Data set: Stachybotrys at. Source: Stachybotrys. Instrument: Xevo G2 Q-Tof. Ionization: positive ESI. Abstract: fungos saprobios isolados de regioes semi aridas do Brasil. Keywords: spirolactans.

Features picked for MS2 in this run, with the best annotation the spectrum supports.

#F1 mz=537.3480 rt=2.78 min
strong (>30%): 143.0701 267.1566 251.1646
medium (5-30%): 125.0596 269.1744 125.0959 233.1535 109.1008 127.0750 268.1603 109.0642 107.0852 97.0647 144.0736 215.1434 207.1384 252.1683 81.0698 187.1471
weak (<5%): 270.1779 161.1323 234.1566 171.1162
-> Composition C30H49O8+; not identified further.
Peaks: 81.0698 C6H9+; 97.0647 C6H9O+; 107.0852 C8H11+; 109.0642 C7H9O+; 109.1008 C8H13+; 125.0596 C7H9O2+; 125.0959 C8H13O+; 127.0750 C7H11O2+; 143.0701 C7H11O3+; 187.1471 C14H19+; 207.1384 C13H19O2+; 215.1434 C15H19O+; 233.1535 C15H21O2+; 251.1646 C15H23O3+; 269.1744 C15H25O4+

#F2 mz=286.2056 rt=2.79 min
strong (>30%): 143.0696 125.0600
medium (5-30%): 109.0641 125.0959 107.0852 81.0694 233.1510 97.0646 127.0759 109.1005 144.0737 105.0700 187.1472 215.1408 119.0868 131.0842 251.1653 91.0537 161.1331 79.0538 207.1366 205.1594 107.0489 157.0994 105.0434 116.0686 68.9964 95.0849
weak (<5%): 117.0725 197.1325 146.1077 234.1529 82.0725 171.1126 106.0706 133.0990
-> C15H28NO4+; most likely C15H24O4 as [M+NH4]+. No structure assigned.
Peaks: 68.9964 C3HO2+; 79.0538 C6H7+; 81.0694 C6H9+; 91.0537 C7H7+ (loss of C8H21NO4); 95.0849 C7H11+ (loss of C8H17NO4); 97.0646 C6H9O+ (loss of C9H19NO3); 105.0700 C8H9+ (loss of C7H19NO4); 107.0489 C7H7O+ (loss of C8H21NO3); 107.0852 C8H11+ (loss of C7H17NO4); 109.0641 C7H9O+ (loss of C8H19NO3); 109.1005 C8H13+ (loss of C7H15NO4); 125.0600 C7H9O2+ (loss of C8H19NO2); 125.0959 C8H13O+ (loss of C7H15NO3); 127.0759 C7H11O2+ (loss of C8H17NO2); 131.0842 C10H11+ (loss of C5H17NO4); 143.0696 C7H11O3+ (loss of C8H17NO); 161.1331 C12H17+ (loss of C3H11NO4); 187.1472 C14H19+ (loss of CH9NO4); 197.1325 C15H17+ (loss of H11NO4); 205.1594 C14H21O+ (loss of CH7NO3); 207.1366 C13H19O2+ (loss of C2H9NO2); 251.1653 C15H23O3+ (loss of H2O + NH3)

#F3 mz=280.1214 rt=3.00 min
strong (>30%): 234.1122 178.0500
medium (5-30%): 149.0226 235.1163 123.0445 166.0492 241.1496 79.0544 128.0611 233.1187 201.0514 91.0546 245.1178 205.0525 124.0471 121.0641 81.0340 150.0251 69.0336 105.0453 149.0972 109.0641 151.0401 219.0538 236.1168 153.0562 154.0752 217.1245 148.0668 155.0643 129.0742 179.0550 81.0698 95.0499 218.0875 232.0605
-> C14H18NO5+; most likely C14H17NO5 as [M+H]+. No structure assigned.
Structure candidates for C14H17NO5 [M+H]+, most likely first: CC(C)CC(C(=O)O)N1Cc2c(O)cc(O)cc2C1=O (in silico) 7%; CCC(C)C(C(=O)O)N1Cc2c(O)cc(O)cc2C1=O (in silico) 3%; none of these 90%
Peaks: 69.0336 C4H5O+; 79.0544 C6H7+; 81.0340 C5H5O+ (loss of C9H13NO4); 81.0698 C6H9+ (loss of C8H9NO5); 91.0546 C7H7+ (loss of C7H11NO5); 95.0499 C6H7O+ (loss of C8H11NO4); 109.0641 C7H9O+ (loss of C7H9NO4); 121.0641 C8H9O+ (loss of C6H9NO4); 123.0445 C7H7O2+ (loss of C7H11NO3); 128.0611 C10H8+•; 149.0226 C8H5O3+ (loss of C6H13NO2); 166.0492 C8H8NO3+ (loss of C6H10O2); 178.0500 C9H8NO3+ (loss of C5H10O2); 232.0605 C12H10NO4+ (loss of C2H8O); 234.1122 C13H16NO3+ (loss of CH2O2)

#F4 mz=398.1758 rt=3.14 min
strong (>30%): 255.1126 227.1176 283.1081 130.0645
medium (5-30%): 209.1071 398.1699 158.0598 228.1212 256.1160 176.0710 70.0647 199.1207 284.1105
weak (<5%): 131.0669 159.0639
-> C21H24N3O5+; most likely C21H23N3O5 as [M+H]+. No structure assigned. Likely class: Carboxylic acids and derivatives.
Peaks: 70.0647 C4H8N+; 130.0645 C9H8N+; 158.0598 C10H8NO+; 176.0710 C10H10NO2+; 209.1071 C14H13N2+ (loss of C7H11NO5); 227.1176 C14H15N2O+ (loss of C7H9NO4); 255.1126 C15H15N2O2+ (loss of C6H9NO3); 283.1081 C16H15N2O3+ (loss of C5H9NO2); 398.1699 C21H24N3O5+ (precursor)

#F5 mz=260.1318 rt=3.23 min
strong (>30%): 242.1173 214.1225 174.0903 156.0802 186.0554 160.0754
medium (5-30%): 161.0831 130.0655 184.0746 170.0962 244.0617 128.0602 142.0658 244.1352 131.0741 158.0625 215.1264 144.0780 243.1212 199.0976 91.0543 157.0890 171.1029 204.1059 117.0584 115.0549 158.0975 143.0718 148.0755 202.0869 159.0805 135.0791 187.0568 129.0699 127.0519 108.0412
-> C15H18NO3+; most likely C15H17NO3 as [M+H]+. No structure assigned.
Peaks: 91.0543 C7H7+ (loss of C8H11NO3); 115.0549 C9H7+ (loss of C6H11NO3); 129.0699 C10H9+ (loss of C5H9NO3); 130.0655 C9H8N+ (loss of C6H10O3); 135.0791 C9H11O+ (loss of C6H7NO2); 142.0658 C10H8N+ (loss of C5H10O3); 143.0718 C10H9N+•; 148.0755 C9H10NO+ (loss of C6H8O2); 156.0802 C11H10N+ (loss of C4H8O3); 157.0890 C11H11N+•; 159.0805 C11H11O+ (loss of C4H7NO2); 160.0754 C10H10NO+ (loss of C5H8O2); 161.0831 C10H11NO+•; 170.0962 C12H12N+ (loss of C3H6O3); 171.1029 C12H13N+•; 174.0903 C11H12NO+ (loss of C4H6O2); 184.0746 C12H10NO+ (loss of C3H8O2); 186.0554 C11H8NO2+ (loss of C4H10O); 199.0976 C13H13NO+•; 202.0869 C12H12NO2+ (loss of C3H6O); 214.1225 C14H16NO+ (loss of CH2O2); 242.1173 C15H16NO2+ (loss of H2O)

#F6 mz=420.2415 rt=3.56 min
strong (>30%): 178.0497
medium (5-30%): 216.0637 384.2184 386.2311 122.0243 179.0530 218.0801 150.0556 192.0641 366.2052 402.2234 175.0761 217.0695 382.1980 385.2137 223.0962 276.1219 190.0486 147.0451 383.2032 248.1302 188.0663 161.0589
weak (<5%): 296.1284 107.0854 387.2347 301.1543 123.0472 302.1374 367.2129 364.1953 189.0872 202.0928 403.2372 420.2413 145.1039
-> C23H34NO6+; most likely C23H33NO6 as [M+H]+. No structure assigned.
Peaks: 107.0854 C8H11+; 122.0243 C6H4NO2+; 150.0556 C8H8NO2+; 161.0589 C10H9O2+; 175.0761 C11H11O2+; 178.0497 C9H8NO3+; 190.0486 C10H8NO3+; 192.0641 C10H10NO3+; 216.0637 C12H10NO3+; 218.0801 C12H12NO3+; 223.0962 C12H15O4+ (loss of C11H19NO2); 276.1219 C15H18NO4+ (loss of C8H16O2); 302.1374 C17H20NO4+ (loss of C6H14O2); 366.2052 C23H28NO3+ (loss of 3 H2O); 384.2184 C23H30NO4+ (loss of 2 H2O); 420.2413 C23H34NO6+ (precursor)

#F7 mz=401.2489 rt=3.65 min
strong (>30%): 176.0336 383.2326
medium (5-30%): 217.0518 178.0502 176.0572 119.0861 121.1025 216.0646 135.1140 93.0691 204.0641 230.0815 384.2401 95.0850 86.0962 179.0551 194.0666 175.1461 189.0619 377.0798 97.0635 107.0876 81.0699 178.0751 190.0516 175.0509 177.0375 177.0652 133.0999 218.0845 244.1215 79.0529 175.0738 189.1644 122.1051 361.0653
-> C23H33N2O4+; most likely C23H32N2O4 as [M+H]+. No structure assigned.
Peaks: 81.0699 C6H9+; 86.0962 C5H12N+; 93.0691 C7H9+; 95.0850 C7H11+; 97.0635 C6H9O+; 119.0861 C9H11+; 133.0999 C10H13+; 175.0509 C9H7N2O2+; 175.0738 C11H11O2+; 176.0336 C9H6NO3+; 176.0572 C9H8N2O2+•; 177.0652 C9H9N2O2+; 178.0502 C9H8NO3+; 189.1644 C14H21+; 204.0641 C11H10NO3+ (loss of C12H23NO); 216.0646 C12H10NO3+ (loss of C11H23NO); 230.0815 C13H12NO3+ (loss of C10H21NO); 383.2326 C23H31N2O3+ (loss of H2O); 384.2401 C23H32N2O3+•

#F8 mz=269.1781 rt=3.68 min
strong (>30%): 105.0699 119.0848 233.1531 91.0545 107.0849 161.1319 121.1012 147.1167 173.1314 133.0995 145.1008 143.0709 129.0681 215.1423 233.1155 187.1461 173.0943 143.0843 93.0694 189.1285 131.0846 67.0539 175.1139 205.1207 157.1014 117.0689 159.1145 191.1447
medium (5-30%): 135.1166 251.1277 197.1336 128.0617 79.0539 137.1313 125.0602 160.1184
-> Composition C15H25O4+; not identified further.
Peaks: 67.0539 C5H7+; 79.0539 C6H7+ (loss of C9H18O4); 91.0545 C7H7+ (loss of C8H18O4); 93.0694 C7H9+ (loss of C8H16O4); 105.0699 C8H9+ (loss of C7H16O4); 107.0849 C8H11+ (loss of C7H14O4); 117.0689 C9H9+ (loss of C6H16O4); 119.0848 C9H11+ (loss of C6H14O4); 121.1012 C9H13+ (loss of C6H12O4); 125.0602 C7H9O2+ (loss of C8H16O2); 128.0617 C10H8+•; 131.0846 C10H11+ (loss of C5H14O4); 135.1166 C10H15+ (loss of C5H10O4); 137.1313 C10H17+ (loss of C5H8O4); 143.0709 C7H11O3+ (loss of C8H14O); 143.0843 C11H11+ (loss of C4H14O4); 145.1008 C11H13+ (loss of C4H12O4); 147.1167 C11H15+ (loss of C4H10O4); 157.1014 C12H13+ (loss of C3H12O4); 161.1319 C12H17+ (loss of C3H8O4); 173.1314 C13H17+ (loss of C2H8O4); 205.1207 C13H17O2+ (loss of C2H8O2); 215.1423 C15H19O+ (loss of 3 H2O); 233.1531 C15H21O2+ (loss of 2 H2O)

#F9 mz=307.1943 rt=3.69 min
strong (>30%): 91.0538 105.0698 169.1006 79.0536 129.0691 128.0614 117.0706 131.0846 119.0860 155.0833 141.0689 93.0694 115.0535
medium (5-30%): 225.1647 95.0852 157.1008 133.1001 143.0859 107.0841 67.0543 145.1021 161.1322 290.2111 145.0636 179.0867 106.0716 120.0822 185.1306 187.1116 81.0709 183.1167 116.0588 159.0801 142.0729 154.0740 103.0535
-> Best formula C18H26O4 as [M+H]+; not identified further.
Peaks: 67.0543 C5H7+; 79.0536 C6H7+; 91.0538 C7H7+; 93.0694 C7H9+; 95.0852 C7H11+; 103.0535 C8H7+; 105.0698 C8H9+; 115.0535 C9H7+ (loss of C9H20O4); 117.0706 C9H9+ (loss of C9H18O4); 119.0860 C9H11+ (loss of C9H16O4); 128.0614 C10H8+•; 129.0691 C10H9+ (loss of C8H18O4); 131.0846 C10H11+ (loss of C8H16O4); 133.1001 C10H13+ (loss of C8H14O4); 141.0689 C11H9+ (loss of C7H18O4); 143.0859 C11H11+ (loss of C7H16O4); 145.0636 C10H9O+ (loss of C8H18O3); 157.1008 C12H13+ (loss of C6H14O4); 159.0801 C11H11O+ (loss of C7H16O3); 161.1322 C12H17+ (loss of C6H10O4); 187.1116 C13H15O+ (loss of C5H12O3); 225.1647 C17H21+ (loss of CH6O4)

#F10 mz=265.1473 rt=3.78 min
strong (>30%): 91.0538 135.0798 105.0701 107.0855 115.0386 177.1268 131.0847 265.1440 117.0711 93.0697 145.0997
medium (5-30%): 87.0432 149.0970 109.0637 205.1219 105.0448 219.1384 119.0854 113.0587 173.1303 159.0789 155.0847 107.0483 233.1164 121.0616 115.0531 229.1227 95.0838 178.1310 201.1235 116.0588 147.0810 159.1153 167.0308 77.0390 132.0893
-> Composition C15H21O4+; not identified further.
Peaks: 77.0390 C6H5+ (loss of C9H16O4); 87.0432 C4H7O2+ (loss of C11H14O2); 91.0538 C7H7+ (loss of C8H14O4); 93.0697 C7H9+ (loss of C8H12O4); 105.0701 C8H9+ (loss of C7H12O4); 107.0483 C7H7O+ (loss of C8H14O3); 107.0855 C8H11+ (loss of C7H10O4); 109.0637 C7H9O+ (loss of C8H12O3); 113.0587 C6H9O2+ (loss of C9H12O2); 115.0386 C5H7O3+ (loss of C10H14O); 115.0531 C9H7+ (loss of C6H14O4); 119.0854 C9H11+ (loss of C6H10O4); 131.0847 C10H11+ (loss of C5H10O4); 135.0798 C9H11O+ (loss of C6H10O3); 147.0810 C10H11O+ (loss of C5H10O3); 155.0847 C12H11+ (loss of C3H10O4); 177.1268 C12H17O+ (loss of C3H4O3); 205.1219 C13H17O2+ (loss of C2H4O2); 219.1384 C14H19O2+ (loss of CH2O2); 229.1227 C15H17O2+ (loss of 2 H2O); 233.1164 C14H17O3+ (loss of CH4O); 265.1440 C15H21O4+ (precursor)

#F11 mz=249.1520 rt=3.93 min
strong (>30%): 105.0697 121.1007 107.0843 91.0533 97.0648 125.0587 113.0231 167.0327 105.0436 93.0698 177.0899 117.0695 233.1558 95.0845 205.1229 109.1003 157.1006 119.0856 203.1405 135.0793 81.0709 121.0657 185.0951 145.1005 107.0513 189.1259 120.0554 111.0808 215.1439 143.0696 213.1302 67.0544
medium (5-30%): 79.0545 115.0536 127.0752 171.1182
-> Composition C15H21O3+; not identified further.
Peaks: 67.0544 C5H7+ (loss of C10H14O3); 79.0545 C6H7+ (loss of C9H14O3); 91.0533 C7H7+ (loss of C8H14O3); 93.0698 C7H9+ (loss of C8H12O3); 95.0845 C7H11+ (loss of C8H10O3); 97.0648 C6H9O+ (loss of C9H12O2); 105.0697 C8H9+ (loss of C7H12O3); 107.0843 C8H11+ (loss of C7H10O3); 109.1003 C8H13+ (loss of C7H8O3); 111.0808 C7H11O+ (loss of C8H10O2); 113.0231 C5H5O3+ (loss of C10H16); 115.0536 C9H7+ (loss of C6H14O3); 117.0695 C9H9+ (loss of C6H12O3); 119.0856 C9H11+ (loss of C6H10O3); 121.0657 C8H9O+ (loss of C7H12O2); 121.1007 C9H13+ (loss of C6H8O3); 125.0587 C7H9O2+ (loss of C8H12O); 127.0752 C7H11O2+ (loss of C8H10O); 135.0793 C9H11O+ (loss of C6H10O2); 143.0696 C7H11O3+ (loss of C8H10); 145.1005 C11H13+ (loss of C4H8O3); 157.1006 C12H13+ (loss of C3H8O3); 177.0899 C11H13O2+ (loss of C4H8O); 185.0951 C13H13O+ (loss of C2H8O2); 189.1259 C13H17O+ (loss of C2H4O2); 205.1229 C13H17O2+ (loss of C2H4O)

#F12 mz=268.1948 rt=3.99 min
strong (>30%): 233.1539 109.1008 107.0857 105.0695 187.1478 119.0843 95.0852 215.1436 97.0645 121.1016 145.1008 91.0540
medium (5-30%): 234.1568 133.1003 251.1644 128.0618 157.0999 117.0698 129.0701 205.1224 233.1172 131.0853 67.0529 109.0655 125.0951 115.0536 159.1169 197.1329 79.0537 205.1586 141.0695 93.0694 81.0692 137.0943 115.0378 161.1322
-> C15H26NO3+; most likely C15H22O3 as [M+NH4]+. No structure assigned.
Peaks: 79.0537 C6H7+ (loss of C9H19NO3); 81.0692 C6H9+ (loss of C9H17NO3); 91.0540 C7H7+ (loss of C8H19NO3); 93.0694 C7H9+ (loss of C8H17NO3); 95.0852 C7H11+ (loss of C8H15NO3); 97.0645 C6H9O+ (loss of C9H17NO2); 105.0695 C8H9+ (loss of C7H17NO3); 107.0857 C8H11+ (loss of C7H15NO3); 109.0655 C7H9O+ (loss of C8H17NO2); 109.1008 C8H13+ (loss of C7H13NO3); 115.0378 C5H7O3+ (loss of C10H19N); 115.0536 C9H7+ (loss of C6H19NO3); 117.0698 C9H9+ (loss of C6H17NO3); 119.0843 C9H11+ (loss of C6H15NO3); 121.1016 C9H13+ (loss of C6H13NO3); 125.0951 C8H13O+ (loss of C7H13NO2); 128.0618 C10H8+•; 129.0701 C10H9+ (loss of C5H17NO3); 131.0853 C10H11+ (loss of C5H15NO3); 133.1003 C10H13+ (loss of C5H13NO3); 141.0695 C11H9+ (loss of C4H17NO3); 145.1008 C11H13+ (loss of C4H13NO3); 157.0999 C12H13+ (loss of C3H13NO3); 159.1169 C12H15+ (loss of C3H11NO3); 161.1322 C12H17+ (loss of C3H9NO3); 187.1478 C14H19+ (loss of CH7NO3); 197.1329 C15H17+ (loss of H9NO3); 205.1224 C13H17O2+ (loss of C2H9NO); 205.1586 C14H21O+ (loss of CH5NO2); 215.1436 C15H19O+ (loss of 2 H2O + NH3); 233.1539 C15H21O2+ (loss of H2O + NH3); 251.1644 C15H23O3+ (loss of NH3)

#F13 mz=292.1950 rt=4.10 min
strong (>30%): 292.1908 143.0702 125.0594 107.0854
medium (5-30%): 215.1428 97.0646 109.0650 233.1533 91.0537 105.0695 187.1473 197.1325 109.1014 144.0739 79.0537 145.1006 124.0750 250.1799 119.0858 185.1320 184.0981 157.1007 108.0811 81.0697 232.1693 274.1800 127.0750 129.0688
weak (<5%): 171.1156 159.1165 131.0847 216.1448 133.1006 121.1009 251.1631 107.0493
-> Composition C17H26NO3+; not identified further.
Peaks: 79.0537 C6H7+; 81.0697 C6H9+; 91.0537 C7H7+; 97.0646 C6H9O+ (loss of C11H17NO2); 105.0695 C8H9+ (loss of C9H17NO3); 107.0493 C7H7O+ (loss of C10H19NO2); 107.0854 C8H11+ (loss of C9H15NO3); 108.0811 C7H10N+ (loss of C10H16O3); 109.0650 C7H9O+ (loss of C10H17NO2); 109.1014 C8H13+ (loss of C9H13NO3); 119.0858 C9H11+ (loss of C8H15NO3); 121.1009 C9H13+ (loss of C8H13NO3); 124.0750 C7H10NO+ (loss of C10H16O2); 125.0594 C7H9O2+ (loss of C10H17NO); 127.0750 C7H11O2+ (loss of C10H15NO); 129.0688 C10H9+ (loss of C7H17NO3); 131.0847 C10H11+ (loss of C7H15NO3); 133.1006 C10H13+ (loss of C7H13NO3); 143.0702 C7H11O3+ (loss of C10H15N); 145.1006 C11H13+ (loss of C6H13NO3); 157.1007 C12H13+ (loss of C5H13NO3); 159.1165 C12H15+ (loss of C5H11NO3); 171.1156 C13H15+ (loss of C4H11NO3); 185.1320 C14H17+ (loss of C3H9NO3); 187.1473 C14H19+ (loss of C3H7NO3); 197.1325 C15H17+ (loss of C2H9NO3); 215.1428 C15H19O+ (loss of C2H7NO2); 232.1693 C15H22NO+ (loss of C2H4O2); 233.1533 C15H21O2+ (loss of C2H5NO); 250.1799 C15H24NO2+ (loss of C2H2O); 251.1631 C15H23O3+ (loss of C2H3N); 274.1800 C17H24NO2+ (loss of H2O); 292.1908 C17H26NO3+ (precursor)

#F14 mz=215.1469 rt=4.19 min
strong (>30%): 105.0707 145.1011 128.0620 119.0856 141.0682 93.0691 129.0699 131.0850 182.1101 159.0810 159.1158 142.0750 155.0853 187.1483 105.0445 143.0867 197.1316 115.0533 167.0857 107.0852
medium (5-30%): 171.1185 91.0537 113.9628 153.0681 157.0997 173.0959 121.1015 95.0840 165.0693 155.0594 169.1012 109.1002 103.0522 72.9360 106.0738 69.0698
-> Composition C15H19O+; not identified further.
Peaks: 69.0698 C5H9+ (loss of C10H10O); 91.0537 C7H7+ (loss of C8H12O); 93.0691 C7H9+ (loss of C8H10O); 105.0707 C8H9+ (loss of C7H10O); 107.0852 C8H11+ (loss of C7H8O); 109.1002 C8H13+ (loss of C7H6O); 115.0533 C9H7+ (loss of C6H12O); 119.0856 C9H11+ (loss of C6H8O); 121.1015 C9H13+ (loss of C6H6O); 128.0620 C10H8+•; 129.0699 C10H9+ (loss of C5H10O); 131.0850 C10H11+ (loss of C5H8O); 145.1011 C11H13+ (loss of C4H6O); 155.0853 C12H11+ (loss of C3H8O); 159.0810 C11H11O+ (loss of C4H8); 159.1158 C12H15+ (loss of C3H4O); 167.0857 C13H11+ (loss of C2H8O); 169.1012 C13H13+ (loss of C2H6O); 173.0959 C12H13O+ (loss of C3H6); 187.1483 C14H19+ (loss of CO); 197.1316 C15H17+ (loss of H2O)

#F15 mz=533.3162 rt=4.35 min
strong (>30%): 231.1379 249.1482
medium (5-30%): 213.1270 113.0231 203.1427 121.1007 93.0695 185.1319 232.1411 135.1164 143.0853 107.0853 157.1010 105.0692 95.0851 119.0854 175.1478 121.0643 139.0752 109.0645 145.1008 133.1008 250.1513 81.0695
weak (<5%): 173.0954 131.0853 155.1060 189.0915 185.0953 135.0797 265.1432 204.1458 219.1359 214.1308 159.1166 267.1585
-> Composition C30H45O8+; not identified further.
Peaks: 81.0695 C6H9+; 93.0695 C7H9+; 95.0851 C7H11+; 105.0692 C8H9+; 107.0853 C8H11+; 109.0645 C7H9O+; 113.0231 C5H5O3+; 119.0854 C9H11+; 121.0643 C8H9O+; 121.1007 C9H13+; 131.0853 C10H11+; 133.1008 C10H13+; 135.1164 C10H15+; 139.0752 C8H11O2+; 143.0853 C11H11+; 145.1008 C11H13+; 155.1060 C9H15O2+; 157.1010 C12H13+; 173.0954 C12H13O+; 175.1478 C13H19+; 185.1319 C14H17+; 189.0915 C12H13O2+; 203.1427 C14H19O+; 213.1270 C15H17O+; 231.1379 C15H19O2+; 249.1482 C15H21O3+

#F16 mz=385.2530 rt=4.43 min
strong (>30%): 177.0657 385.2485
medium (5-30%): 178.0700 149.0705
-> C23H33N2O3+; most likely C23H32N2O3 as [M+H]+. No structure assigned. Likely class: Isoindoles and derivatives.
Structure candidates for C23H32N2O3 [M+H]+, most likely first: CC1CCC2C(C)(C)C(O)CCC2(C)C12Cc1c(O)cc3c(c1O2)C(N)=NC3 13%; CC1CCC2C(C)(C)C(O)CCC2(C)C12Cc1c(O)cc3c(c1O2)CNC3=N 5%; none of these 82%
Peaks: 149.0705 C8H9N2O+; 177.0657 C9H9N2O2+; 385.2485 C23H33N2O3+ (precursor)

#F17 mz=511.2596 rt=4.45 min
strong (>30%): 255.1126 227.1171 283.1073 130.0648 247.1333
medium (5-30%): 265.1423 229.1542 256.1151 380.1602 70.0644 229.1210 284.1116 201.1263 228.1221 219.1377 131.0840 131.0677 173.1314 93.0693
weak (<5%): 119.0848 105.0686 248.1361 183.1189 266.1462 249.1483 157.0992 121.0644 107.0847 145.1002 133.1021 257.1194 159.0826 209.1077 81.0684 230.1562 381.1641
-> C27H35N4O6+; most likely C27H34N4O6 as [M+H]+. No structure assigned.
Peaks: 70.0644 C4H8N+; 93.0693 C7H9+; 105.0686 C8H9+; 119.0848 C9H11+; 130.0648 C9H8N+; 173.1314 C13H17+; 201.1263 C14H17O+; 219.1377 C14H19O2+; 227.1171 C14H15N2O+; 229.1542 C11H21N2O3+; 247.1333 C15H19O3+; 249.1483 C15H21O3+; 255.1126 C15H15N2O2+; 283.1073 C16H15N2O3+; 380.1602 C21H22N3O4+ (loss of C6H13NO2)

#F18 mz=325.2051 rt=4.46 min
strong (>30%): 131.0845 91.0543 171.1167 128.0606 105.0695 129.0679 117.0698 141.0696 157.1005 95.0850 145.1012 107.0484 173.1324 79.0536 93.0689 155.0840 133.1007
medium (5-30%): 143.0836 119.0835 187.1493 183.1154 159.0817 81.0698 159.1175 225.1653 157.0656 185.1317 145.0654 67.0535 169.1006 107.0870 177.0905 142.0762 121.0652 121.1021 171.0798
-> C18H29O5+; most likely C18H28O5 as [M+H]+. No structure assigned.
Peaks: 67.0535 C5H7+; 79.0536 C6H7+; 81.0698 C6H9+; 91.0543 C7H7+; 93.0689 C7H9+; 95.0850 C7H11+; 105.0695 C8H9+; 107.0484 C7H7O+; 117.0698 C9H9+; 121.0652 C8H9O+; 131.0845 C10H11+ (loss of C8H18O5); 133.1007 C10H13+ (loss of C8H16O5); 141.0696 C11H9+ (loss of C7H20O5); 145.0654 C10H9O+ (loss of C8H20O4); 145.1012 C11H13+ (loss of C7H16O5); 157.1005 C12H13+ (loss of C6H16O5); 159.1175 C12H15+ (loss of C6H14O5); 169.1006 C13H13+ (loss of C5H16O5); 171.0798 C12H11O+ (loss of C6H18O4); 171.1167 C13H15+ (loss of C5H14O5); 173.1324 C13H17+ (loss of C5H12O5); 177.0905 C11H13O2+ (loss of C7H16O3)
